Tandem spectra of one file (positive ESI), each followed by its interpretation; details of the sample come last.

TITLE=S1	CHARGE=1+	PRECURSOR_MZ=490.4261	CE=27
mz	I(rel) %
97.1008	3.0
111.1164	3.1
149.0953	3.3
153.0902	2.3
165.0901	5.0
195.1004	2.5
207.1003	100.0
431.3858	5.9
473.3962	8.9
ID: [M+NH4]+ of C31H52O3: alpha-TOCHOPHERYL ACETATE, CC(=O)Oc1c(C)c(C)c2c(c1C)CCC(C)(CCCC(C)CCCC(C)CCCC(C)C)O2, or an isomer much like it. Likely class: Prenol lipids. Confidence 1.00. RT = 15.5 min.
Assigned peaks: 473.3962 C31H53O3+ (NH3 lost); 431.3858 C29H51O2+ (C2H5NO lost); 207.1003 C12H15O3+; 165.0901 C10H13O2+
Chance of each structure for C31H52O3 [M+NH4]+: alpha-TOCHOPHERYL ACETATE, CC(=O)Oc1c(C)c(C)c2c(c1C)CCC(C)(CCCC(C)CCCC(C)CCCC(C)C)O2, p=0.39; CCCCCCCCCCCCCCCCC1(C)CCc2c(C)c(OC(C)=O)c(C)c(C)c2O1, p=0.05; CC(=O)Oc1c(C)c(C)c2c(c1C)CCC(C)(CCCCC(C)CCCC(C)CCC(C)C)O2, p=0.04; CCC(C)CCCC(C)CCCC(C)CCC1(C)CCc2c(C)c(OC(C)=O)c(C)c(C)c2O1, p=0.03; CCC(CCCC(C)CCCC(C)C)CCC1(C)CCc2c(C)c(OC(C)=O)c(C)c(C)c2O1, p=0.03; other, p=0.46

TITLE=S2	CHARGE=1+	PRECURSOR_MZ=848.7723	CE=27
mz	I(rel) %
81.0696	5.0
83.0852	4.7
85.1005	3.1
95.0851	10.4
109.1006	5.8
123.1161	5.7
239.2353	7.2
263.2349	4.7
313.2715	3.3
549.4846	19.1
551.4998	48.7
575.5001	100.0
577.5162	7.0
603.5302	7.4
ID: C53H102NO6+; most likely C53H98O6 as [M+NH4]+. No structure assigned. Likely class: Glycerolipids. Confidence 0.99. RT = 15.6 min.
Assigned peaks: 603.5302 C39H71O4+; 577.5162 C37H69O4+; 575.5001 C37H67O4+; 551.4998 C35H67O4+; 549.4846 C35H65O4+; 263.2349 C18H31O+; 239.2353 C16H31O+; 123.1161 C9H15+; 109.1006 C8H13+; 95.0851 C7H11+; 83.0852 C6H11+; 81.0696 C6H9+

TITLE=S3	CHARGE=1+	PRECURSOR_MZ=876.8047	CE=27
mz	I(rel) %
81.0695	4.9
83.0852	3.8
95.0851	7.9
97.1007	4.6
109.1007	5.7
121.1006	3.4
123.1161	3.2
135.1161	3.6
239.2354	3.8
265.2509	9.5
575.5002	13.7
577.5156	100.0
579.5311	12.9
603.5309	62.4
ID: C55H106NO6+; most likely C55H102O6 as [M+NH4]+. No structure assigned. Likely class: Glycerolipids. Confidence 0.99. RT = 15.6 min.
Assigned peaks: 603.5309 C39H71O4+; 579.5311 C37H71O4+; 577.5156 C37H69O4+; 575.5002 C37H67O4+; 265.2509 C18H33O+; 109.1007 C8H13+; 97.1007 C7H13+; 95.0851 C7H11+; 81.0695 C6H9+

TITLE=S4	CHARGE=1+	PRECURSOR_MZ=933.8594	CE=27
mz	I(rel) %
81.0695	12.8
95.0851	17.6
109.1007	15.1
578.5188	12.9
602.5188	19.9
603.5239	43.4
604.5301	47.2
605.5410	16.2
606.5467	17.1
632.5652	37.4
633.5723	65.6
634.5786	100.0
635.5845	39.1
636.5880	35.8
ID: The ion is C58H113N2O6+. This ion alone may not settle the call. Confidence 0.98. RT = 15.6 min.
Assigned peaks: 636.5880 C40H78NO4+; 634.5786 C40H76NO4+; 606.5467 C38H72NO4+; 604.5301 C38H70NO4+; 603.5239 C34H71N2O6+; 109.1007 C8H13+; 95.0851 C7H11+; 81.0695 C6H9+

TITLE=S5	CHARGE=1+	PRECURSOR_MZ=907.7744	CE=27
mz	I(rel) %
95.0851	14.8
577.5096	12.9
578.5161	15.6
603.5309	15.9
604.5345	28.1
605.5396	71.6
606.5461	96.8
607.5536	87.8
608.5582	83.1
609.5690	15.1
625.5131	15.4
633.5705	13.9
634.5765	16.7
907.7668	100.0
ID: C57H104NaO6+; most likely C57H104O6 as [M+Na]+. No structure assigned. Likely class: Glycerolipids. Confidence 0.92. RT = 15.6 min.
Assigned peaks: 907.7668 C57H104NaO6+ (precursor); 633.5705 C39H78NaO4+; 607.5536 C37H76NaO4+; 605.5396 C37H74NaO4+; 95.0851 C7H11+

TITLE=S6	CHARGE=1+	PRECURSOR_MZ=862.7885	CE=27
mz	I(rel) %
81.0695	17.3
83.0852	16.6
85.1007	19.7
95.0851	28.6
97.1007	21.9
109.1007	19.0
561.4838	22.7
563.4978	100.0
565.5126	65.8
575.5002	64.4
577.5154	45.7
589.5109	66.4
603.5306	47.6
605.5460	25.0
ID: C54H104NO6+; most likely C54H100O6 as [M+NH4]+. No structure assigned. Likely class: Glycerolipids. Confidence 0.92. RT = 15.6 min.
Assigned peaks: 605.5460 C39H73O4+; 603.5306 C39H71O4+; 589.5109 C38H69O4+; 577.5154 C37H69O4+; 575.5002 C37H67O4+; 565.5126 C36H69O4+; 563.4978 C36H67O4+; 561.4838 C36H65O4+; 109.1007 C8H13+; 97.1007 C7H13+; 95.0851 C7H11+; 85.1007 C6H13+; 83.0852 C6H11+; 81.0695 C6H9+

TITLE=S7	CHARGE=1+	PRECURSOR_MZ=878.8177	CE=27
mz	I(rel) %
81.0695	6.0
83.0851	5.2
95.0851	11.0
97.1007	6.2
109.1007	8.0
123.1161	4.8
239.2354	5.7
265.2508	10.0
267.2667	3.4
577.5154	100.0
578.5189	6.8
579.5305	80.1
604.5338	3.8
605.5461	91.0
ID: C55H108NO6+; most likely C55H104O6 as [M+NH4]+. No structure assigned. Likely class: Glycerolipids. Confidence 0.99. RT = 15.6 min.
Assigned peaks: 605.5461 C39H73O4+; 579.5305 C37H71O4+; 577.5154 C37H69O4+; 265.2508 C18H33O+; 239.2354 C16H31O+; 123.1161 C9H15+; 109.1007 C8H13+; 97.1007 C7H13+; 95.0851 C7H11+; 83.0851 C6H11+; 81.0695 C6H9+

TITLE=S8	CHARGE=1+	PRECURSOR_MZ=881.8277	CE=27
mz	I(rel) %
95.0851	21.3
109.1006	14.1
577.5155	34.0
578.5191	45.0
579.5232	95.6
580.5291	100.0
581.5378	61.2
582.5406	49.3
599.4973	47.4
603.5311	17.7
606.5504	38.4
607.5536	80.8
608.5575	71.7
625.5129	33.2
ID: The ion is C54H109N2O6+. This ion alone may not settle the call. Confidence 0.96. RT = 15.6 min.
Assigned peaks: 608.5575 C38H74NO4+; 603.5311 C34H71N2O6+; 599.4973 C34H67N2O6+; 582.5406 C36H72NO4+; 580.5291 C36H70NO4+; 577.5155 C32H69N2O6+; 109.1006 C8H13+; 95.0851 C7H11+

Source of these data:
Organism: Helicoverpa armigera
Acquired on: Thermo Fusion Tribrid Orbitrap
Time: mid response (12-24 h)
Medium: artificial diet
Material: whole larvae
Method: positive mode
Treatment: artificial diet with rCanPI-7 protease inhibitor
Run details: sample source: Mid
Data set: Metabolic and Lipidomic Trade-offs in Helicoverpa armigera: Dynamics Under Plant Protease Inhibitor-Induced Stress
